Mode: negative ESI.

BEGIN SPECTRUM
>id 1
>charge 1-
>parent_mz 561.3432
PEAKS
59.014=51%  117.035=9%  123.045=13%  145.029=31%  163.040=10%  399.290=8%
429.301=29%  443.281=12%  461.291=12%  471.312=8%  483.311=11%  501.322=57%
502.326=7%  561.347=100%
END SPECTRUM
Ion formula C32H49O8-; adduct and structure open. (p = 0.99). Energy setting: 27.5.
Assigned peaks: 561.347: precursor; 501.322: C30H45O6- (loss of C2H4O2); 483.311: C30H43O5- (loss of C2H6O3); 471.312: C29H43O5- (loss of C3H6O3); 461.291: C27H41O6-; 443.281: C27H39O5-; 429.301: C27H41O4-; 399.290: C26H39O3-; 163.040: C9H7O3-; 145.029: C9H5O2-; 123.045: C7H7O2-; 117.035: C8H5O-; 59.014: C2H3O2-

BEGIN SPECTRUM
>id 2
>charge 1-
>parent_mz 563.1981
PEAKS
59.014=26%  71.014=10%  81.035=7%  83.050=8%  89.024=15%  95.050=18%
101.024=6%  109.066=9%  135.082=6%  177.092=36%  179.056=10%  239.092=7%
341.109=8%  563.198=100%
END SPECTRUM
Ion formula C24H35O15-; adduct and structure open. (p = 0.99). Energy setting: 27.5.
Assigned peaks: 563.198: precursor; 239.092: C12H15O5-; 179.056: C6H11O6-; 177.092: C11H13O2-; 135.082: C9H11O-; 109.066: C7H9O-; 101.024: C4H5O3-; 95.050: C6H7O-; 89.024: C3H5O3-; 83.050: C5H7O-; 81.035: C5H5O-; 71.014: C3H3O2-; 59.014: C2H3O2-

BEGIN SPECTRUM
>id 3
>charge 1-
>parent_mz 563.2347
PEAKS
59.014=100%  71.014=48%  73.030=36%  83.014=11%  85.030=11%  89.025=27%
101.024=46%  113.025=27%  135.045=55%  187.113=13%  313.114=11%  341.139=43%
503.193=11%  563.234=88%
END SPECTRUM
C25H39O14-; most likely C25H40O14 as [M-H]-. No structure assigned. (p = 0.94). Energy setting: 27.5.
Assigned peaks: 563.234: precursor; 313.114: C11H21O10-; 187.113: C13H15O-; 135.045: C8H7O2-; 113.025: C5H5O3-; 101.024: C4H5O3-; 89.025: C3H5O3-; 85.030: C4H5O2-; 83.014: C4H3O2-; 73.030: C3H5O2-; 71.014: C3H3O2-; 59.014: C2H3O2-

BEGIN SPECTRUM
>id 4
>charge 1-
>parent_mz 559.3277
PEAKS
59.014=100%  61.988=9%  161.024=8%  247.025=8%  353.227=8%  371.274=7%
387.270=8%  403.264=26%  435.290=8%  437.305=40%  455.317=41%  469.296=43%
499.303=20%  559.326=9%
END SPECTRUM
Ion formula C32H47O8-; adduct and structure open. (p = 0.98). Energy setting: 27.5.
Assigned peaks: 559.326: precursor; 469.296: C29H41O5- (loss of C3H6O3); 455.317: C29H43O4-; 247.025: C12H7O6-; 161.024: C9H5O3-; 59.014: C2H3O2-

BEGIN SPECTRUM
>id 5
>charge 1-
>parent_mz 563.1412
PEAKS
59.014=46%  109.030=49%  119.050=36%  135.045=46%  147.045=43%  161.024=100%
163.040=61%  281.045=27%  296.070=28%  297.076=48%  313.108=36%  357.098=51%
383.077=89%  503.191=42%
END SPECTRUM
C26H27O14-; most likely C26H28O14 as [M-H]-. No structure assigned. (p = 0.99). Energy setting: 27.5.
Assigned peaks: 357.098: C19H17O7-; 313.108: C18H17O5-; 296.070: C17H12O5-•; 163.040: C9H7O3-; 161.024: C9H5O3-; 147.045: C9H7O2-; 135.045: C8H7O2-; 119.050: C8H7O-; 109.030: C6H5O2-; 59.014: C2H3O2-
Structure candidates for C26H28O14 [M-H]-, most likely first: 0.07 Epoxygaertneroside, COC(=O)C1=COC(OC2OC(CO)C(O)C(O)C2O)C2C1C1OC1C21C=C(C(O)c2ccc(O)cc2)C(=O)O1; 0.04 Citrifolinoside A, COC(=O)C1=COC(OC2OC(CO)C(O)C(O)C2O)C2C1C1OC1C21OC(=O)C(=Cc2ccc(O)cc2)C1O; 0.89 none of these

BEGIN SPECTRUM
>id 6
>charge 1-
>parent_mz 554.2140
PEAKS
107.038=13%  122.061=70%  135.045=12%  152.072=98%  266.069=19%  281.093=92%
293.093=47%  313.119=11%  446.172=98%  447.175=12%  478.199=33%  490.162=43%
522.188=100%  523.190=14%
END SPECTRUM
C28H32N3O9-; most likely C28H33N3O9 as [M-H]-. No structure assigned. (p = 0.93). Energy setting: 27.5.
Assigned peaks: 522.188: C27H28N3O8- (loss of CH4O); 490.162: C26H24N3O7- (loss of C2H8O2); 478.199: C26H28N3O6- (loss of C2H4O3); 446.172: C25H24N3O5-; 313.119: C17H17N2O4-; 293.093: C17H13N2O3-; 281.093: C16H13N2O3-; 152.072: C8H10NO2-; 135.045: C8H7O2-; 122.061: C7H8NO-; 107.038: C6H5NO-•

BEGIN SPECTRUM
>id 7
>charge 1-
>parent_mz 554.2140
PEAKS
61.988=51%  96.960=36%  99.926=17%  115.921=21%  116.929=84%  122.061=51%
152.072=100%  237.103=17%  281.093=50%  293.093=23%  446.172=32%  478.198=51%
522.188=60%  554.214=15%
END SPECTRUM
Ion formula C28H32N3O9-; adduct and structure open. (p = 0.93). Energy setting: 27.5.
Assigned peaks: 554.214: precursor; 522.188: C27H28N3O8- (loss of CH4O); 478.198: C26H28N3O6- (loss of C2H4O3); 446.172: C25H24N3O5-; 293.093: C17H13N2O3-; 281.093: C16H13N2O3-; 237.103: C15H13N2O-; 152.072: C8H10NO2-; 122.061: C7H8NO-

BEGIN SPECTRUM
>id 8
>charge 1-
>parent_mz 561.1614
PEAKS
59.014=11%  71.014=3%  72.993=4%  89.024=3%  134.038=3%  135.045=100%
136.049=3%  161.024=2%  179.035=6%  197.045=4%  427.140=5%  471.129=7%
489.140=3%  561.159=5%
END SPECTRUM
C27H29O13-; most likely C27H30O13 as [M-H]-. No structure assigned. (p = 0.95). Energy setting: 27.5.
Assigned peaks: 561.159: precursor; 427.140: C23H23O8-; 179.035: C9H7O4-; 135.045: C8H7O2-; 59.014: C2H3O2-

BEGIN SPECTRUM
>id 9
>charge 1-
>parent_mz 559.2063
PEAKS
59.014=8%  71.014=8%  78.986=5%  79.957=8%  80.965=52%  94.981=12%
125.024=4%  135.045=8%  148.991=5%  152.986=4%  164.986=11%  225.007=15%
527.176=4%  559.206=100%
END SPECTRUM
C22H39O14S-; most likely C22H40O14S as [M-H]-. No structure assigned. (p = 0.92). Energy setting: 27.5.
Assigned peaks: 559.206: precursor; 225.007: C6H9O7S-; 164.986: C4H5O5S-; 152.986: C3H5O5S-; 148.991: C4H5O4S-; 135.045: C8H7O2-; 125.024: C6H5O3-; 94.981: CH3O3S-; 80.965: HO3S-; 78.986: CH3O2S-; 71.014: C3H3O2-; 59.014: C2H3O2-

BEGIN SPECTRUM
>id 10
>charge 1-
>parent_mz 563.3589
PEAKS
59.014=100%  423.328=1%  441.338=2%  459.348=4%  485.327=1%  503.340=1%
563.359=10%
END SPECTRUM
Ion formula C32H51O8-; adduct and structure open. (p = 0.96). Energy setting: 27.5.
Assigned peaks: 563.359: precursor; 59.014: C2H3O2-

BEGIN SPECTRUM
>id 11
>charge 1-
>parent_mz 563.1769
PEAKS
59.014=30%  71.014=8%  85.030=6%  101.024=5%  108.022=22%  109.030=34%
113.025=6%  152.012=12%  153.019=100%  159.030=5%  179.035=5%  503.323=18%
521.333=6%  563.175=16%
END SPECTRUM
C27H31O13-; most likely C27H32O13 as [M-H]-. No structure assigned. (p = 0.98). Energy setting: 27.5.
Assigned peaks: 563.175: precursor; 179.035: C9H7O4-; 159.030: C6H7O5-; 153.019: C7H5O4-; 152.012: C7H4O4-•; 113.025: C5H5O3-; 109.030: C6H5O2-; 108.022: C6H4O2-•; 101.024: C4H5O3-; 85.030: C4H5O2-; 71.014: C3H3O2-; 59.014: C2H3O2-

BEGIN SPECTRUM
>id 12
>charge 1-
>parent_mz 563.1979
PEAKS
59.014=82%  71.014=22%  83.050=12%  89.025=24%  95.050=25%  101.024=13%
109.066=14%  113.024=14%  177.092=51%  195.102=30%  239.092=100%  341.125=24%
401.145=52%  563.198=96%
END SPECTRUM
Ion formula C24H35O15-; adduct and structure open. (p = 0.99). Energy setting: 27.5.
Assigned peaks: 563.198: precursor; 401.145: C18H25O10-; 341.125: C16H21O8-; 239.092: C12H15O5-; 195.102: C11H15O3-; 177.092: C11H13O2-; 113.024: C5H5O3-; 109.066: C7H9O-; 101.024: C4H5O3-; 95.050: C6H7O-; 89.025: C3H5O3-; 83.050: C5H7O-; 71.014: C3H3O2-; 59.014: C2H3O2-

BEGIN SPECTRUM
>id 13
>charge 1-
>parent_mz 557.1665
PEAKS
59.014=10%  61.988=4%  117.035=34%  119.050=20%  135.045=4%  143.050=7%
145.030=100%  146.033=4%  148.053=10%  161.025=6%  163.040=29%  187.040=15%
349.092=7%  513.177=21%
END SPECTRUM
C28H29O12-; most likely C28H30O12 as [M-H]-. No structure assigned. (p = 0.97). Energy setting: 27.5.
Assigned peaks: 513.177: C27H29O10- (loss of CO2); 187.040: C11H7O3-; 163.040: C9H7O3-; 161.025: C9H5O3-; 145.030: C9H5O2-; 143.050: C10H7O-; 135.045: C8H7O2-; 119.050: C8H7O-; 117.035: C8H5O-; 59.014: C2H3O2-

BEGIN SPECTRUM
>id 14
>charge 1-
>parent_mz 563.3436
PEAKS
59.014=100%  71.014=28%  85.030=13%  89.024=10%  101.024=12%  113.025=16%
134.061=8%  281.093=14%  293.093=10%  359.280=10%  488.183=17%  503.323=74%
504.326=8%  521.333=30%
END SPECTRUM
Ion formula C28H51O11-; adduct and structure open. (p = 0.98). Energy setting: 27.5.
Assigned peaks: 521.333: C26H49O10- (loss of C2H2O); 503.323: C26H47O9- (loss of C2H4O2); 359.280: C20H39O5-; 113.025: C5H5O3-; 101.024: C4H5O3-; 89.024: C3H5O3-; 85.030: C4H5O2-; 71.014: C3H3O2-; 59.014: C2H3O2-

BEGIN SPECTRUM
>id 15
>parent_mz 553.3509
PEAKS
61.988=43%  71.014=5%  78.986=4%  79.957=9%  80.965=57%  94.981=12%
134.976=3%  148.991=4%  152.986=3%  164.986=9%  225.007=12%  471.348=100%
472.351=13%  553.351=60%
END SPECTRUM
No confident match or formula. Energy setting: 27.5.

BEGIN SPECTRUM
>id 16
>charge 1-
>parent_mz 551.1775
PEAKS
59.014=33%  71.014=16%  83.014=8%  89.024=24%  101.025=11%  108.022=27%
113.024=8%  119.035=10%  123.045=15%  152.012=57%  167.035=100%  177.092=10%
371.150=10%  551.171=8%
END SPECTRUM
C26H31O13-; most likely C26H32O13 as [M-H]-. No structure assigned. (p = 0.98). Energy setting: 27.5.
Assigned peaks: 371.150: C21H23O6-; 177.092: C11H13O2-; 167.035: C8H7O4-; 152.012: C7H4O4-•; 123.045: C7H7O2-; 119.035: C4H7O4-; 113.024: C5H5O3-; 108.022: C6H4O2-•; 101.025: C4H5O3-; 89.024: C3H5O3-; 83.014: C4H3O2-; 71.014: C3H3O2-; 59.014: C2H3O2-

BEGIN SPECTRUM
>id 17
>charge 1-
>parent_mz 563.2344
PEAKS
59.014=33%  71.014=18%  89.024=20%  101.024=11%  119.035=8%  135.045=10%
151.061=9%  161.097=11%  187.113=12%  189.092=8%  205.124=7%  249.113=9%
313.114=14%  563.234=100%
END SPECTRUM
Ion formula C25H39O14-; adduct and structure open. (p = 1.00). Energy setting: 27.5.
Assigned peaks: 563.234: precursor; 249.113: C14H17O4-; 205.124: C13H17O2-; 189.092: C12H13O2-; 187.113: C13H15O-; 161.097: C11H13O-; 151.061: C5H11O5-; 135.045: C8H7O2-; 119.035: C4H7O4-; 101.024: C4H5O3-; 89.024: C3H5O3-; 71.014: C3H3O2-; 59.014: C2H3O2-

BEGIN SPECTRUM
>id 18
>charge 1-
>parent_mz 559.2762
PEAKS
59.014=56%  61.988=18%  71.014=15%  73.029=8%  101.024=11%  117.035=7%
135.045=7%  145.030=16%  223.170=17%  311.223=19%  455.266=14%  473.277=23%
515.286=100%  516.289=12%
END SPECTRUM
Ion formula C27H43O12-; adduct and structure open. (p = 1.00). Energy setting: 27.5.
Assigned peaks: 515.286: C26H43O10- (loss of CO2); 473.277: C24H41O9- (loss of C3H2O3); 455.266: C24H39O8-; 311.223: C18H31O4-; 223.170: C14H23O2-; 145.030: C9H5O2-; 135.045: C8H7O2-; 117.035: C8H5O-; 101.024: C4H5O3-; 73.029: C3H5O2-; 71.014: C3H3O2-; 59.014: C2H3O2-

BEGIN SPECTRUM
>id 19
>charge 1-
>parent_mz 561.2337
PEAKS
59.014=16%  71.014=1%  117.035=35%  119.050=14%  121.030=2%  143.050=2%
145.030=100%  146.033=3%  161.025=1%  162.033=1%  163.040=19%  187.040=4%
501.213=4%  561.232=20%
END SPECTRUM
C29H37O11-; most likely C29H38O11 as [M-H]-. No structure assigned. (p = 0.97). Energy setting: 27.5.
Assigned peaks: 561.232: precursor; 187.040: C11H7O3-; 163.040: C9H7O3-; 145.030: C9H5O2-; 119.050: C8H7O-; 117.035: C8H5O-; 59.014: C2H3O2-

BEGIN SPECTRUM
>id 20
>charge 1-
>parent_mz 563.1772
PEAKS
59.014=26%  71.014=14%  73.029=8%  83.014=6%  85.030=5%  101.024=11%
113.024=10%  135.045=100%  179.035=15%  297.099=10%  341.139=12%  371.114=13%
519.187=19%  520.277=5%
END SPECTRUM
C27H31O13-; most likely C27H32O13 as [M-H]-. No structure assigned. (p = 0.98). Energy setting: 27.5.
Assigned peaks: 371.114: C20H19O7-; 341.139: C20H21O5-; 297.099: C14H17O7-; 179.035: C9H7O4-; 135.045: C8H7O2-; 113.024: C5H5O3-; 101.024: C4H5O3-; 85.030: C4H5O2-; 83.014: C4H3O2-; 73.029: C3H5O2-; 71.014: C3H3O2-; 59.014: C2H3O2-

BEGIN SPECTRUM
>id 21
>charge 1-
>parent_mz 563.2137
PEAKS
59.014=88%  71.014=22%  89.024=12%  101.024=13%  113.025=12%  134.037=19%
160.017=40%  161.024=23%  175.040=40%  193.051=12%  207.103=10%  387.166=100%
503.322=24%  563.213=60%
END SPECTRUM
Ion formula C28H35O12-; adduct and structure open. Class: Fatty Acyls. (p = 1.00). Energy setting: 27.5.
Assigned peaks: 563.213: precursor; 387.166: C18H27O9-; 207.103: C12H15O3-; 193.051: C10H9O4-; 175.040: C10H7O3-; 161.024: C9H5O3-; 134.037: C8H6O2-•; 113.025: C5H5O3-; 101.024: C4H5O3-; 89.024: C3H5O3-; 71.014: C3H3O2-; 59.014: C2H3O2-

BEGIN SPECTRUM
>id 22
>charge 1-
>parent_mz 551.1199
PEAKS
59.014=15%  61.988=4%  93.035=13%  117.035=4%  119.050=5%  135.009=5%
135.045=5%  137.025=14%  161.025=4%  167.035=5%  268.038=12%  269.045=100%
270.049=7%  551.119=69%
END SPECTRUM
C28H23O12-; most likely C28H24O12 as [M-H]-. No structure assigned. (p = 0.99). Energy setting: 27.5.
Assigned peaks: 551.119: precursor; 269.045: C15H9O5-; 268.038: C15H8O5-•; 167.035: C8H7O4-; 161.025: C9H5O3-; 137.025: C7H5O3-; 135.045: C8H7O2-; 119.050: C8H7O-; 93.035: C6H5O-; 59.014: C2H3O2-

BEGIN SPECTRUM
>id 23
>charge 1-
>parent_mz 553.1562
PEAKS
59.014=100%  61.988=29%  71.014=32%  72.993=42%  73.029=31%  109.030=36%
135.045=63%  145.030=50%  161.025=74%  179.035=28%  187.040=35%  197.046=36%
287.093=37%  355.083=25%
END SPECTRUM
Ion formula C25H29O14-; adduct and structure open. (p = 0.97). Energy setting: 27.5.
Assigned peaks: 355.083: C19H15O7-; 287.093: C16H15O5-; 197.046: C9H9O5-; 187.040: C11H7O3-; 179.035: C9H7O4-; 161.025: C9H5O3-; 145.030: C9H5O2-; 135.045: C8H7O2-; 109.030: C6H5O2-; 73.029: C3H5O2-; 72.993: C2HO3-; 71.014: C3H3O2-; 59.014: C2H3O2-

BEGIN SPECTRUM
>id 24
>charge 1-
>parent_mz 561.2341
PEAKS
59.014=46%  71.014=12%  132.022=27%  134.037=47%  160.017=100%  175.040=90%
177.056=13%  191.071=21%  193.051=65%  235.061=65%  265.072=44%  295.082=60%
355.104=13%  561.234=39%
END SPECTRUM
C29H37O11-; most likely C29H38O11 as [M-H]-. No structure assigned. (p = 0.98). Energy setting: 27.5.
Assigned peaks: 561.234: precursor; 355.104: C16H19O9-; 295.082: C14H15O7-; 265.072: C13H13O6-; 235.061: C12H11O5-; 193.051: C10H9O4-; 191.071: C11H11O3-; 177.056: C10H9O3-; 175.040: C10H7O3-; 134.037: C8H6O2-•; 71.014: C3H3O2-; 59.014: C2H3O2-

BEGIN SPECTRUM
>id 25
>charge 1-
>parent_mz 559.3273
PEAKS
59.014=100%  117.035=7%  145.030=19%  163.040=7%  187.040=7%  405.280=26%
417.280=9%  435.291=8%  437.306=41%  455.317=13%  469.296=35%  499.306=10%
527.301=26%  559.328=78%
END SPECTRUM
C32H47O8-; most likely C32H48O8 as [M-H]-. No structure assigned. (p = 0.98). Energy setting: 27.5.
Assigned peaks: 559.328: precursor; 527.301: C31H43O7- (loss of CH4O); 499.306: C30H43O6- (loss of C2H4O2); 469.296: C29H41O5- (loss of C3H6O3); 455.317: C29H43O4-; 437.306: C29H41O3-; 435.291: C29H39O3-; 417.280: C29H37O2-; 405.280: C28H37O2-; 187.040: C11H7O3-; 163.040: C9H7O3-; 145.030: C9H5O2-; 117.035: C8H5O-; 59.014: C2H3O2-

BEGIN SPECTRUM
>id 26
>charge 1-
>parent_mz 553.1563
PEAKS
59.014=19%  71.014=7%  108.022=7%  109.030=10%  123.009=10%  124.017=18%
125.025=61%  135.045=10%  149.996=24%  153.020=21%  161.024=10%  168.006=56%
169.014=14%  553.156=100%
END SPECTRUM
C25H29O14-; most likely C25H30O14 as [M-H]-. No structure assigned. (p = 0.95). Energy setting: 27.5.
Assigned peaks: 553.156: precursor; 169.014: C7H5O5-; 168.006: C7H4O5-•; 161.024: C9H5O3-; 153.020: C7H5O4-; 135.045: C8H7O2-; 125.025: C6H5O3-; 124.017: C6H4O3-•; 109.030: C6H5O2-; 108.022: C6H4O2-•; 71.014: C3H3O2-; 59.014: C2H3O2-

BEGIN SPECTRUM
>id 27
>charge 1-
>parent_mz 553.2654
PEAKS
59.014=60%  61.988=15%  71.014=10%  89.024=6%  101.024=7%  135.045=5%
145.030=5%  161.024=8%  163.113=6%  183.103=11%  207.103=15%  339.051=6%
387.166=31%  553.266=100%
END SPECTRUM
Ion formula C28H41O11-; adduct and structure open. (p = 1.00). Energy setting: 27.5.
Assigned peaks: 553.266: precursor; 387.166: C18H27O9-; 207.103: C12H15O3-; 183.103: C10H15O3-; 163.113: C11H15O-; 161.024: C9H5O3-; 145.030: C9H5O2-; 135.045: C8H7O2-; 101.024: C4H5O3-; 89.024: C3H5O3-; 71.014: C3H3O2-; 59.014: C2H3O2-

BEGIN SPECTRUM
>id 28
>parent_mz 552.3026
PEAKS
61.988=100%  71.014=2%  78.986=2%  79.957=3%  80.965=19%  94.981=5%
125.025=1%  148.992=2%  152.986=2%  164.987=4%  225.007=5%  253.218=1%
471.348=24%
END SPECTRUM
No confident match or formula. Energy setting: 27.5.

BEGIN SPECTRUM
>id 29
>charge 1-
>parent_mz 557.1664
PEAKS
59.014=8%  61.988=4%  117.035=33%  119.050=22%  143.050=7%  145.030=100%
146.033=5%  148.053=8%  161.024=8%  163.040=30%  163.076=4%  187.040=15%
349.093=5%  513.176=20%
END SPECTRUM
C28H29O12-; most likely C28H30O12 as [M-H]-. No structure assigned. (p = 0.97). Energy setting: 27.5.
Assigned peaks: 513.176: C27H29O10- (loss of CO2); 349.093: C17H17O8-; 187.040: C11H7O3-; 163.040: C9H7O3-; 161.024: C9H5O3-; 145.030: C9H5O2-; 143.050: C10H7O-; 119.050: C8H7O-; 117.035: C8H5O-; 59.014: C2H3O2-

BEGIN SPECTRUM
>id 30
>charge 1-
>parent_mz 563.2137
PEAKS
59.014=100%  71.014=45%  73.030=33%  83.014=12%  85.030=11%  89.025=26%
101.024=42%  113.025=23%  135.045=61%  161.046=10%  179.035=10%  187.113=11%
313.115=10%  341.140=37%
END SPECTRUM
Ion formula C28H35O12-; adduct and structure open. (p = 0.99). Energy setting: 27.5.
Assigned peaks: 341.140: C20H21O5-; 313.115: C11H21O10-; 187.113: C13H15O-; 179.035: C9H7O4-; 161.046: C6H9O5-; 135.045: C8H7O2-; 113.025: C5H5O3-; 101.024: C4H5O3-; 89.025: C3H5O3-; 85.030: C4H5O2-; 83.014: C4H3O2-; 73.030: C3H5O2-; 71.014: C3H3O2-; 59.014: C2H3O2-

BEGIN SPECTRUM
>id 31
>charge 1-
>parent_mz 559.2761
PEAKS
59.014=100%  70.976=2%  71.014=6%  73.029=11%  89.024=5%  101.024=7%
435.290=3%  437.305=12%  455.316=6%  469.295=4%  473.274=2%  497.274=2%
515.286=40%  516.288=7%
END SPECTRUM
C27H43O12-; most likely C27H44O12 as [M-H]-. No structure assigned. (p = 0.94). Energy setting: 27.5.
Assigned peaks: 515.286: C26H43O10- (loss of CO2); 101.024: C4H5O3-; 89.024: C3H5O3-; 73.029: C3H5O2-; 71.014: C3H3O2-; 59.014: C2H3O2-

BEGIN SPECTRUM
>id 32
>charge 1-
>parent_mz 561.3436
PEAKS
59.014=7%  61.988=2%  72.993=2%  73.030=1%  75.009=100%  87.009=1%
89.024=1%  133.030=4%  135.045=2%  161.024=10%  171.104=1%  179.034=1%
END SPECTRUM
Tentative composition C32H49O8-. (p = 0.89). Energy setting: 27.5.
Assigned peaks: 161.024: C9H5O3-; 133.030: C8H5O2-; 75.009: C2H3O3-; 59.014: C2H3O2-

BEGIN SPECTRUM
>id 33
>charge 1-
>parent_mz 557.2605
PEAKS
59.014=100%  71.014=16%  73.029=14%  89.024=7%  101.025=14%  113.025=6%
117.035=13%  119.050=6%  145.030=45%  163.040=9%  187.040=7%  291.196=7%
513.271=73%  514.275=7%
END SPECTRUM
C27H41O12-; most likely C27H42O12 as [M-H]-. No structure assigned. (p = 0.95). Energy setting: 27.5.
Assigned peaks: 513.271: C26H41O10- (loss of CO2); 187.040: C11H7O3-; 163.040: C9H7O3-; 145.030: C9H5O2-; 119.050: C8H7O-; 117.035: C8H5O-; 113.025: C5H5O3-; 101.025: C4H5O3-; 89.024: C3H5O3-; 73.029: C3H5O2-; 71.014: C3H3O2-; 59.014: C2H3O2-

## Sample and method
Organism listed for the study: Perilla frutescens
Acquired on: Q Exactive
Project: Reference metabolome of Perilla frutescens, several tissues, redundant spectra removed
